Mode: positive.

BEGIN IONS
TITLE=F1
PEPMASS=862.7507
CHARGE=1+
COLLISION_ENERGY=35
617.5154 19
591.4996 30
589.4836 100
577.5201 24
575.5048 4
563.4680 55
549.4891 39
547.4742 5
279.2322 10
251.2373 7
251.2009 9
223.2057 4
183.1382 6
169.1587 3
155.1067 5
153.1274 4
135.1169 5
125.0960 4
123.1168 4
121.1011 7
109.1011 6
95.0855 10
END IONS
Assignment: Tentative composition C53H100NO7+. Retention time: 632 s.
Peak assignments: 617.5154 C39H69O5+; 591.4996 C37H67O5+; 589.4836 C37H65O5+; 577.5201 C37H69O4+; 575.5048 C37H67O4+; 563.4680 C35H63O5+; 549.4891 C35H65O4+; 547.4742 C35H63O4+; 279.2322 C18H31O2+; 251.2373 C17H31O+; 251.2009 C16H27O2+; 183.1382 C11H19O2+; 155.1067 C9H15O2+; 135.1169 C10H15+; 123.1168 C9H15+; 121.1011 C9H13+; 109.1011 C8H13+; 95.0855 C7H11+

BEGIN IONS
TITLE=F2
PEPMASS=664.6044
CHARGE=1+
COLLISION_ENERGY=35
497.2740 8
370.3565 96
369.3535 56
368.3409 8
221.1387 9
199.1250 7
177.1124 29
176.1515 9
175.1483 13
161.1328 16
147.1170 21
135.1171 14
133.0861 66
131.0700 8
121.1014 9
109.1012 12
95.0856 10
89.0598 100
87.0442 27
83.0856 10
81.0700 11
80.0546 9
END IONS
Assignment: Lipid: CE 18:3 (C45H74O2, [M+NH4]+). The chain is known only by its carbons and double bonds. Retention time: 634 s.
Peak assignments: 175.1483 C13H19+; 161.1328 C12H17+; 147.1170 C11H15+; 135.1171 C10H15+; 121.1014 C9H13+; 109.1012 C8H13+; 95.0856 C7H11+; 87.0442 C4H7O2+; 83.0856 C6H11+; 81.0700 C6H9+

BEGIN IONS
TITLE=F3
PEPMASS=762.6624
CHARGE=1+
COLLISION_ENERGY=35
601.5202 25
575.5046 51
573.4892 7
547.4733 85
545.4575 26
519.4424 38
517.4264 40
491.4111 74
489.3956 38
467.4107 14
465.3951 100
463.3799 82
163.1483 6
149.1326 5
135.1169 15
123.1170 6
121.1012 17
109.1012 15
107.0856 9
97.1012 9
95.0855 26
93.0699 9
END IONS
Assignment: Level 3: TG 44:3 | C47H84O6 | [M+NH4]+. Retention time: 637 s.
Peak assignments: 601.5202 C39H69O4+; 575.5046 C37H67O4+; 573.4892 C37H65O4+; 547.4733 C35H63O4+; 545.4575 C35H61O4+; 519.4424 C33H59O4+; 517.4264 C33H57O4+; 491.4111 C31H55O4+; 489.3956 C31H53O4+; 467.4107 C29H55O4+; 465.3951 C29H53O4+; 463.3799 C29H51O4+; 163.1483 C12H19+; 149.1326 C11H17+; 135.1169 C10H15+; 123.1170 C9H15+; 121.1012 C9H13+; 109.1012 C8H13+; 107.0856 C8H11+; 97.1012 C7H13+; 95.0855 C7H11+; 93.0699 C7H9+

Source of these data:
Source: Homo sapiens
Mass spectrometer: Obitrap ID-X Tribrid
Sample: clinical group: deceased body donor; decomposition stage: Fresh; method: reversed-phase C18, positive ESI, lipidomics; time: 2-10 days (fresh, pre-placement); material: tibial bone
Dataset: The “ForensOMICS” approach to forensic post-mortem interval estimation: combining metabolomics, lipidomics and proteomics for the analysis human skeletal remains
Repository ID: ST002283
